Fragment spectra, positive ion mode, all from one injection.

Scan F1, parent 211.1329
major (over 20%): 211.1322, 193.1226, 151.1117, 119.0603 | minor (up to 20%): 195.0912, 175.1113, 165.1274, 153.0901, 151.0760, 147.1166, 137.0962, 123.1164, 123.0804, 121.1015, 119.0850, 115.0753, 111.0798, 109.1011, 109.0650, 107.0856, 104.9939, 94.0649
The ion is C12H19O3+. Class: Lactones. Confidence 1.00. Elutes at 4.3 min.
Fragment ions: 107.0856: C8H11+ (C4H8O3 lost); 109.0650: C7H9O+ (C5H10O2 lost); 109.1011: C8H13+ (C4H6O3 lost); 111.0798: C7H11O+ (C5H8O2 lost); 115.0753: C6H11O2+ (C6H8O lost); 119.0850: C9H11+ (C3H8O3 lost); 121.1015: C9H13+ (C3H6O3 lost); 123.0804: C8H11O+ (C4H8O2 lost); 123.1164: C9H15+ (C3H4O3 lost); 137.0962: C9H13O+ (C3H6O2 lost); 147.1166: C11H15+ (CH2O2 + H2O lost); 151.1117: C10H15O+ (C2H4O2 lost); 153.0901: C9H13O2+ (C3H6O lost); 165.1274: C11H17O+ (CH2O2 lost); 175.1113: C12H15O+ (2 H2O lost); 193.1226: C12H17O2+ (H2O lost); 211.1322: C12H19O3+ precursor

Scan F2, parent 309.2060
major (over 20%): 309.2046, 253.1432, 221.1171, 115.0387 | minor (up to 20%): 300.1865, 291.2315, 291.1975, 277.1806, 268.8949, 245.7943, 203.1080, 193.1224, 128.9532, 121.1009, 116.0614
C18H29O4+; most likely C18H28O4 as [M+H]+. No structure assigned. Confidence 0.93. Elutes at 10.9 min.
Fragment ions: 115.0387: C5H7O3+ (C13H22O lost); 121.1009: C9H13+ (C9H16O4 lost); 193.1224: C12H17O2+ (C6H12O2 lost); 221.1171: C13H17O3+ (C5H12O lost); 253.1432: C14H21O4+ (C4H8 lost); 277.1806: C17H25O3+ (CH4O lost); 309.2046: C18H29O4+ precursor

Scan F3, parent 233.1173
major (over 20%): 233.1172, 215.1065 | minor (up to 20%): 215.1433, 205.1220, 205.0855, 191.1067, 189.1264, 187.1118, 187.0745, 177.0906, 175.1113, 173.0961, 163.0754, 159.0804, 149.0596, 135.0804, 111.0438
The ion is C14H17O3+. Confidence 0.99. Elutes at 6.8 min.
Fragment ions: 111.0438: C6H7O2+ (C8H10O lost); 135.0804: C9H11O+ (C5H6O2 lost); 149.0596: C9H9O2+ (C5H8O lost); 159.0804: C11H11O+ (C3H6O2 lost); 173.0961: C12H13O+ (C2H4O2 lost); 175.1113: C12H15O+ (C2H2O2 lost); 177.0906: C11H13O2+ (C3H4O lost); 187.0745: C12H11O2+ (C2H6O lost); 187.1118: C13H15O+ (CH2O2 lost); 191.1067: C12H15O2+ (C2H2O lost); 205.0855: C12H13O3+ (C2H4 lost); 205.1220: C13H17O2+ (CO lost); 215.1065: C14H15O2+ (H2O lost); 233.1172: C14H17O3+ precursor

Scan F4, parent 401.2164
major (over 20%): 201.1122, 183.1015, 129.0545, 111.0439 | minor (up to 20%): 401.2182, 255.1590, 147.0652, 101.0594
The ion is C20H33O8+. Class: Carboxylic acids and derivatives. Confidence 1.00. Elutes at 7.0 min.
Fragment ions: 101.0594: C5H9O2+; 111.0439: C6H7O2+; 129.0545: C6H9O3+; 147.0652: C6H11O4+; 183.1015: C10H15O3+; 201.1122: C10H17O4+; 255.1590: C14H23O4+ (C6H10O4 lost); 401.2182: C20H33O8+ precursor

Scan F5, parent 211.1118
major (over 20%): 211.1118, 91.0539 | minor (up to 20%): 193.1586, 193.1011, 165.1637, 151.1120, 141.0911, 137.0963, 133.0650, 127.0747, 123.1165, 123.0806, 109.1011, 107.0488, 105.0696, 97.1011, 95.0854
C15H15O+; most likely C15H14O as [M+H]+. No structure assigned. Class: Linear 1,3-diarylpropanoids. Confidence 0.99. Elutes at 10.1 min.
Fragment ions: 91.0539: C7H7+ (C8H8O lost); 95.0854: C7H11+ (C8H4O lost); 105.0696: C8H9+ (C7H6O lost); 123.0806: C8H11O+ (C7H4 lost); 193.1011: C15H13+ (H2O lost); 211.1118: C15H15O+ precursor

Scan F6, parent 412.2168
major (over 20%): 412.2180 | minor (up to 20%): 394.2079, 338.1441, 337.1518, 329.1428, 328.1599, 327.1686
Formula only (level 4): ion C17H34NO10+; adduct uncertain. Elutes at 9.3 min.
Fragment ions: 327.1686: C16H25NO6+•; 328.1599: C12H26NO9+ (C5H8O lost); 329.1428: C12H25O10+ (C5H9N lost); 338.1441: C13H24NO9+ (C4H10O lost); 394.2079: C17H32NO9+ (H2O lost); 412.2180: C17H34NO10+ precursor

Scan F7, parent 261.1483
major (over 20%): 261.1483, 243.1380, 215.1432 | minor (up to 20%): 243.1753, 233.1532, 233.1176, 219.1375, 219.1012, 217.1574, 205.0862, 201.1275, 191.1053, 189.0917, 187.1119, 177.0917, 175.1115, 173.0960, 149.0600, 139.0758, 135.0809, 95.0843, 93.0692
C16H21O3+; most likely C16H20O3 as [M+H]+. No structure assigned. Confidence 0.86. Elutes at 9.7 min.
Fragment ions: 139.0758: C8H11O2+ (C8H10O lost); 149.0600: C9H9O2+ (C7H12O lost); 175.1115: C12H15O+ (C4H6O2 lost); 177.0917: C11H13O2+ (C5H8O lost); 187.1119: C13H15O+ (C3H6O2 lost); 201.1275: C14H17O+ (C2H4O2 lost); 205.0862: C12H13O3+ (C4H8 lost); 215.1432: C15H19O+ (CH2O2 lost); 219.1012: C13H15O3+ (C3H6 lost); 233.1532: C15H21O2+ (CO lost); 243.1380: C16H19O2+ (H2O lost); 261.1483: C16H21O3+ precursor

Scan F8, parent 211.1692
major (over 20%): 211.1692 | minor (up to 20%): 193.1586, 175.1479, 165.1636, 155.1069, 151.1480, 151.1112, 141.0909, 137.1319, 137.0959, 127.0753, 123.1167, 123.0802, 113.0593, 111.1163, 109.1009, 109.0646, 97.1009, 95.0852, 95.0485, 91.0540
C13H23O2+; most likely C13H22O2 as [M+H]+. No structure assigned. Confidence 0.99. Elutes at 11.1 min.
Fragment ions: 91.0540: C7H7+ (C6H16O2 lost); 95.0485: C6H7O+ (C7H16O lost); 95.0852: C7H11+ (C6H12O2 lost); 97.1009: C7H13+ (C6H10O2 lost); 109.0646: C7H9O+ (C6H14O lost); 109.1009: C8H13+ (C5H10O2 lost); 111.1163: C8H15+ (C5H8O2 lost); 113.0593: C6H9O2+ (C7H14 lost); 123.0802: C8H11O+ (C5H12O lost); 123.1167: C9H15+ (C4H8O2 lost); 127.0753: C7H11O2+ (C6H12 lost); 137.0959: C9H13O+ (C4H10O lost); 137.1319: C10H17+ (C3H6O2 lost); 141.0909: C8H13O2+ (C5H10 lost); 151.1112: C10H15O+ (C3H8O lost); 151.1480: C11H19+ (C2H4O2 lost); 155.1069: C9H15O2+ (C4H8 lost); 165.1636: C12H21+ (CH2O2 lost); 175.1479: C13H19+ (2 H2O lost); 193.1586: C13H21O+ (H2O lost); 211.1692: C13H23O2+ precursor
Structure candidates for C13H22O2 [M+H]+, most likely first: 17% 2-heptyl-3,4-dimethyl-2H-furan-5-one, CCCCCCCC1OC(=O)C(C)=C1C; 4% 5-methyl-3-(5-methylheptyl)furan-2(5H)-one, CCC(C)CCCCC1=CC(C)OC1=O; 3% 3-nonylideneoxolan-2-one, CCCCCCCCC=C1CCOC1=O; 76% not listed

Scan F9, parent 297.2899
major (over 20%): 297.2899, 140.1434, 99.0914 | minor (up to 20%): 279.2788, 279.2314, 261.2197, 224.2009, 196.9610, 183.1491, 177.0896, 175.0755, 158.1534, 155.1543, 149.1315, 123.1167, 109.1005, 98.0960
C18H37N2O+; most likely C18H36N2O as [M+H]+. No structure assigned. Confidence 0.86. Elutes at 9.7 min.
Fragment ions: 98.0960: C6H12N+ (C12H25NO lost); 99.0914: C5H11N2+ (C13H26O lost); 123.1167: C9H15+ (C9H22N2O lost); 140.1434: C9H18N+ (C9H19NO lost); 155.1543: C9H19N2+ (C9H18O lost); 224.2009: C14H26NO+ (C4H11N lost); 297.2899: C18H37N2O+ precursor
Structure candidates for C18H36N2O [M+H]+, most likely first: 16% N-(2,2,6,6-tetramethylpiperidin-4-yl)nonanamide, CCCCCCCCC(=O)NC1CC(C)(C)NC(C)(C)C1; 14% CC1(C)CC(OC2CC(C)(C)NC(C)(C)C2)CC(C)(C)N1; 10% CC1(C)CCCC(C)(C)N1N1C(C)(C)CC(O)CC1(C)C; 60% not listed

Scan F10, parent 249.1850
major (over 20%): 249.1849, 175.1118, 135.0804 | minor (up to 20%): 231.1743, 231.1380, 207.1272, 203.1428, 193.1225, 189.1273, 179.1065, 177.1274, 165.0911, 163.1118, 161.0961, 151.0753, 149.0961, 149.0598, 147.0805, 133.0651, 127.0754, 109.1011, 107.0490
The ion is C16H25O2+. Confidence 1.00. Elutes at 8.6 min.
Fragment ions: 107.0490: C7H7O+ (C9H18O lost); 109.1011: C8H13+ (C8H12O2 lost); 127.0754: C7H11O2+ (C9H14 lost); 133.0651: C9H9O+ (C7H16O lost); 135.0804: C9H11O+ (C7H14O lost); 147.0805: C10H11O+ (C6H14O lost); 149.0598: C9H9O2+ (C7H16 lost); 149.0961: C10H13O+ (C6H12O lost); 151.0753: C9H11O2+ (C7H14 lost); 161.0961: C11H13O+ (C5H12O lost); 163.1118: C11H15O+ (C5H10O lost); 165.0911: C10H13O2+ (C6H12 lost); 175.1118: C12H15O+ (C4H10O lost); 177.1274: C12H17O+ (C4H8O lost); 179.1065: C11H15O2+ (C5H10 lost); 189.1273: C13H17O+ (C3H8O lost); 193.1225: C12H17O2+ (C4H8 lost); 203.1428: C14H19O+ (C2H6O lost); 231.1743: C16H23O+ (H2O lost); 249.1849: C16H25O2+ precursor

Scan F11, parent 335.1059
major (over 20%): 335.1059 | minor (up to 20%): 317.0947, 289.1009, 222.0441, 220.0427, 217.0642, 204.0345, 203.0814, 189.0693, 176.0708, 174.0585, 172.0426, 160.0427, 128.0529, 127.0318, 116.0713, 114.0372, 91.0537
C16H18N2O4S, [M+H]+: Penicillin G or an isomer (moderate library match). CC1(C)SC2C(N=C(O)Cc3ccccc3)C(=O)N2C1C(=O)O. (Carboxylic acids and derivatives). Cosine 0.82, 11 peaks. Elutes at 3.8 min.
Fragment ions: 91.0537: C7H7+; 114.0372: C5H8NS+; 116.0713: C5H10NO2+; 128.0529: C6H10NS+; 160.0427: C6H10NO2S+ (C10H9NO2 lost); 174.0585: C7H12NO2S+ (C9H7NO2 lost); 176.0708: C10H10NO2+ (C6H9NO2S lost); 203.0814: C11H11N2O2+ (C5H8O2S lost); 217.0642: C8H13N2O3S+ (C8H6O lost); 220.0427: C11H10NO2S+ (C5H9NO2 lost); 289.1009: C15H17N2O2S+ (CH2O2 lost); 317.0947: C16H17N2O3S+ (H2O lost); 335.1059: C16H19N2O4S+ precursor

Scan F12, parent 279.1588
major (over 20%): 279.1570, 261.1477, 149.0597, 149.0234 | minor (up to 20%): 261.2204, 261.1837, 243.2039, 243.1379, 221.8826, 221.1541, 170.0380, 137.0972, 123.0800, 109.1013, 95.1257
The ion is C16H23O4+. Confidence 1.00. Elutes at 6.1 min.
Fragment ions: 109.1013: C8H13+ (C8H10O4 lost); 123.0800: C8H11O+ (C8H12O3 lost); 149.0234: C8H5O3+ (C8H18O lost); 149.0597: C9H9O2+ (C7H14O2 lost); 221.1541: C14H21O2+ (C2H2O2 lost); 243.1379: C16H19O2+ (2 H2O lost); 261.1477: C16H21O3+ (H2O lost); 279.1570: C16H23O4+ precursor
Structure candidates for C16H22O4 [M+H]+, most likely first: 16% Dibutyl phthalate, CCCCOC(=O)c1ccccc1C(=O)OCCCC; 84% not listed

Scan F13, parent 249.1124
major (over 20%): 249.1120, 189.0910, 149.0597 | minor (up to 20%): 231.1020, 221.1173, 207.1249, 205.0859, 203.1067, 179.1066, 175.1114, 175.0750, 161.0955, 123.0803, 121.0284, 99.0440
The ion is C14H17O4+. Confidence 1.00. Elutes at 5.4 min.
Fragment ions: 99.0440: C5H7O2+ (C9H10O2 lost); 121.0284: C7H5O2+ (C7H12O2 lost); 149.0597: C9H9O2+ (C5H8O2 lost); 161.0955: C11H13O+ (C3H4O3 lost); 175.0750: C11H11O2+ (C3H6O2 lost); 175.1114: C12H15O+ (C2H2O3 lost); 189.0910: C12H13O2+ (C2H4O2 lost); 203.1067: C13H15O2+ (CH2O2 lost); 221.1173: C13H17O3+ (CO lost); 231.1020: C14H15O3+ (H2O lost); 249.1120: C14H17O4+ precursor

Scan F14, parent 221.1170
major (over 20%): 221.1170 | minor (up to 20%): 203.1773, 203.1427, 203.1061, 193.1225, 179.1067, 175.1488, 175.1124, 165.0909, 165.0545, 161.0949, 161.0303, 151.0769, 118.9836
The ion is C13H17O3+. Confidence 0.98. Elutes at 11.4 min.
Fragment ions: 165.0545: C9H9O3+ (C4H8 lost); 165.0909: C10H13O2+ (C3H4O lost); 175.1124: C12H15O+ (CH2O2 lost); 179.1067: C11H15O2+ (C2H2O lost); 193.1225: C12H17O2+ (CO lost); 203.1061: C13H15O2+ (H2O lost); 221.1170: C13H17O3+ precursor

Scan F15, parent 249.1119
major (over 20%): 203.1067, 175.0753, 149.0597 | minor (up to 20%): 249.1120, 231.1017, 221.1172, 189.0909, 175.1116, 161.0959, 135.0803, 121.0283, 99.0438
The ion is C14H17O4+. Confidence 1.00. Elutes at 6.4 min.
Fragment ions: 99.0438: C5H7O2+ (C9H10O2 lost); 121.0283: C7H5O2+ (C7H12O2 lost); 149.0597: C9H9O2+ (C5H8O2 lost); 175.0753: C11H11O2+ (C3H6O2 lost); 175.1116: C12H15O+ (C2H2O3 lost); 189.0909: C12H13O2+ (C2H4O2 lost); 203.1067: C13H15O2+ (CH2O2 lost); 221.1172: C13H17O3+ (CO lost); 231.1017: C14H15O3+ (H2O lost); 249.1120: C14H17O4+ precursor

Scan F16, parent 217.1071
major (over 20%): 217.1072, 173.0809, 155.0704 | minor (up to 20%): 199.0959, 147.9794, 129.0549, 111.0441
Precursor ion composition C10H17O5+; no structure assigned. Elutes at 0.4 min.
Fragment ions: 111.0441: C6H7O2+ (C4H10O3 lost); 129.0549: C6H9O3+ (C4H8O2 lost); 155.0704: C8H11O3+ (C2H6O2 lost); 173.0809: C8H13O4+ (C2H4O lost); 199.0959: C10H15O4+ (H2O lost); 217.1072: C10H17O5+ precursor

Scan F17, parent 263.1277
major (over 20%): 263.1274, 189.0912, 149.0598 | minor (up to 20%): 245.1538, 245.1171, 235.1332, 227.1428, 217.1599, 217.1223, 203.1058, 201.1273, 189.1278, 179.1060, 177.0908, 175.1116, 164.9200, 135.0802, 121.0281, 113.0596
The ion is C15H19O4+. Confidence 1.00. Elutes at 6.7 min.
Fragment ions: 113.0596: C6H9O2+ (C9H10O2 lost); 149.0598: C9H9O2+ (C6H10O2 lost); 175.1116: C12H15O+ (C3H4O3 lost); 177.0908: C11H13O2+ (C4H6O2 lost); 189.0912: C12H13O2+ (C3H6O2 lost); 189.1278: C13H17O+ (C2H2O3 lost); 201.1273: C14H17O+ (CH2O3 lost); 217.1223: C14H17O2+ (CH2O2 lost); 235.1332: C14H19O3+ (CO lost); 245.1171: C15H17O3+ (H2O lost); 263.1274: C15H19O4+ precursor

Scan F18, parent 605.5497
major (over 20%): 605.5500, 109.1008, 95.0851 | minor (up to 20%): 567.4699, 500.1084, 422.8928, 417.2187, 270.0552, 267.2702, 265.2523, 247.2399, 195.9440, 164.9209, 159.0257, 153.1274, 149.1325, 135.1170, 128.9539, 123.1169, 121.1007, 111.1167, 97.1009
C39H73O4+; most likely C39H74O5 as [M+H-H2O]+. No structure assigned. Class: Glycerolipids. Confidence 0.90. Elutes at 10.6 min.
Fragment ions: 95.0851: C7H11+; 97.1009: C7H13+; 109.1008: C8H13+; 111.1167: C8H15+; 121.1007: C9H13+; 123.1169: C9H15+; 135.1170: C10H15+; 149.1325: C11H17+; 153.1274: C10H17O+; 265.2523: C18H33O+; 605.5500: C39H73O4+ precursor

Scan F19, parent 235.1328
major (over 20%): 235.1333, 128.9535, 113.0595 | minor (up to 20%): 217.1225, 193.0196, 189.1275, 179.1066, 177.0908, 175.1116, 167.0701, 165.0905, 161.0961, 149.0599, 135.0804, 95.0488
The ion is C14H19O3+. Confidence 0.99. Elutes at 6.7 min.
Fragment ions: 113.0595: C6H9O2+ (C8H10O lost); 135.0804: C9H11O+ (C5H8O2 lost); 175.1116: C12H15O+ (C2H4O2 lost); 179.1066: C11H15O2+ (C3H4O lost); 189.1275: C13H17O+ (CH2O2 lost); 217.1225: C14H17O2+ (H2O lost); 235.1333: C14H19O3+ precursor

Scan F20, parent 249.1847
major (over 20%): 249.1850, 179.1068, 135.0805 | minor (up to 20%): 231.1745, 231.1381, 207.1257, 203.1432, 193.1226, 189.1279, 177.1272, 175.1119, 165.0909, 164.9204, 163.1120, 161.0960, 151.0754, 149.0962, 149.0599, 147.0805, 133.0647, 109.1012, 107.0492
C16H25O2+; most likely C16H24O2 as [M+H]+. No structure assigned. Confidence 0.97. Elutes at 9.6 min.
Fragment ions: 107.0492: C7H7O+ (C9H18O lost); 109.1012: C8H13+ (C8H12O2 lost); 133.0647: C9H9O+ (C7H16O lost); 135.0805: C9H11O+ (C7H14O lost); 147.0805: C10H11O+ (C6H14O lost); 149.0599: C9H9O2+ (C7H16 lost); 149.0962: C10H13O+ (C6H12O lost); 151.0754: C9H11O2+ (C7H14 lost); 161.0960: C11H13O+ (C5H12O lost); 163.1120: C11H15O+ (C5H10O lost); 165.0909: C10H13O2+ (C6H12 lost); 175.1119: C12H15O+ (C4H10O lost); 177.1272: C12H17O+ (C4H8O lost); 179.1068: C11H15O2+ (C5H10 lost); 189.1279: C13H17O+ (C3H8O lost); 193.1226: C12H17O2+ (C4H8 lost); 203.1432: C14H19O+ (C2H6O lost); 231.1745: C16H23O+ (H2O lost); 249.1850: C16H25O2+ precursor

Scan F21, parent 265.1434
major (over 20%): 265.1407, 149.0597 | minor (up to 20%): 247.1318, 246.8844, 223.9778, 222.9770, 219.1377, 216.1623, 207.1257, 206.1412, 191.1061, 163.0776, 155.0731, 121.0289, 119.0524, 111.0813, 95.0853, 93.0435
C15H21O4+; most likely C15H20O4 as [M+H]+. No structure assigned. Confidence 0.95. Elutes at 5.0 min.
Fragment ions: 95.0853: C7H11+ (C8H10O4 lost); 121.0289: C7H5O2+ (C8H16O2 lost); 149.0597: C9H9O2+ (C6H12O2 lost); 191.1061: C12H15O2+ (C3H6O2 lost); 219.1377: C14H19O2+ (CH2O2 lost); 247.1318: C15H19O3+ (H2O lost); 265.1407: C15H21O4+ precursor

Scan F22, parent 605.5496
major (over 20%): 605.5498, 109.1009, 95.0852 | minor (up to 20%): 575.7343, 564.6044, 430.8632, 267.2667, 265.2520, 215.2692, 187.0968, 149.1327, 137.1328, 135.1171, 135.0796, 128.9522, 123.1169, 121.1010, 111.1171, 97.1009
The ion is C39H73O4+. Class: Glycerolipids. Confidence 0.96. Elutes at 9.5 min.
Fragment ions: 95.0852: C7H11+; 97.1009: C7H13+; 109.1009: C8H13+; 111.1171: C8H15+; 121.1010: C9H13+; 123.1169: C9H15+; 135.0796: C9H11O+; 135.1171: C10H15+; 137.1328: C10H17+; 149.1327: C11H17+; 187.0968: C9H15O4+; 265.2520: C18H33O+; 605.5498: C39H73O4+ precursor

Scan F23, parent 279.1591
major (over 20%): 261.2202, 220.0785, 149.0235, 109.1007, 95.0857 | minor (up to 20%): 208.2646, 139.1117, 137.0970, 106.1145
C16H23O4+; most likely C16H22O4 as [M+H]+. No structure assigned. Class: Benzene and substituted derivatives. Confidence 0.95. Elutes at 8.5 min.
Fragment ions: 95.0857: C7H11+ (C9H12O4 lost); 109.1007: C8H13+ (C8H10O4 lost); 139.1117: C9H15O+ (C7H8O3 lost); 149.0235: C8H5O3+ (C8H18O lost)
Structure candidates for C16H22O4 [M+H]+, most likely first: 30% Dibutyl phthalate, CCCCOC(=O)c1ccccc1C(=O)OCCCC; 3% Diisobutyl phthalate, CC(C)COC(=O)c1ccccc1C(=O)OCC(C)C; 3% Octyl hydrogen phthalate, CCCCCCCCOC(=O)c1ccccc1C(=O)O; 64% not listed

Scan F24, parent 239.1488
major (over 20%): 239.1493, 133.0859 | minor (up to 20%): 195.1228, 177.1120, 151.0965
The ion is C10H23O6+. Class: Organooxygen compounds. Confidence 0.99. Elutes at 2.9 min.
Fragment ions: 133.0859: C6H13O3+ (C4H10O3 lost); 151.0965: C6H15O4+ (C4H8O2 lost); 177.1120: C8H17O4+ (C2H6O2 lost); 195.1228: C8H19O5+ (C2H4O lost); 239.1493: C10H23O6+ precursor

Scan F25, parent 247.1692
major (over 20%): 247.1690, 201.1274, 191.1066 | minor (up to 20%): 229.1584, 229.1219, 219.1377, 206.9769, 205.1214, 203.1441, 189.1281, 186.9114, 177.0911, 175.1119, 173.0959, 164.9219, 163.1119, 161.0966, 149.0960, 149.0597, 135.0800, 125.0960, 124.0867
The ion is C16H23O2+. Confidence 1.00. Elutes at 8.8 min.
Fragment ions: 125.0960: C8H13O+ (C8H10O lost); 135.0800: C9H11O+ (C7H12O lost); 149.0597: C9H9O2+ (C7H14 lost); 149.0960: C10H13O+ (C6H10O lost); 163.1119: C11H15O+ (C5H8O lost); 173.0959: C12H13O+ (C4H10O lost); 175.1119: C12H15O+ (C4H8O lost); 177.0911: C11H13O2+ (C5H10 lost); 191.1066: C12H15O2+ (C4H8 lost); 201.1274: C14H17O+ (C2H6O lost); 219.1377: C14H19O2+ (C2H4 lost); 229.1584: C16H21O+ (H2O lost); 247.1690: C16H23O2+ precursor

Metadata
Source: Homo sapiens
Mass spectrometer: LTQ Orbitrap Velos
Preparation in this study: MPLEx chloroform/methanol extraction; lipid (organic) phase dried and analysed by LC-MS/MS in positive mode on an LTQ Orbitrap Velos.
Sample metadata: method: lipidomics, positive mode; treatment: MERS-CoV delta35 mutant infection; time: 0 hours; material: Calu-3 2B4 cells
Project: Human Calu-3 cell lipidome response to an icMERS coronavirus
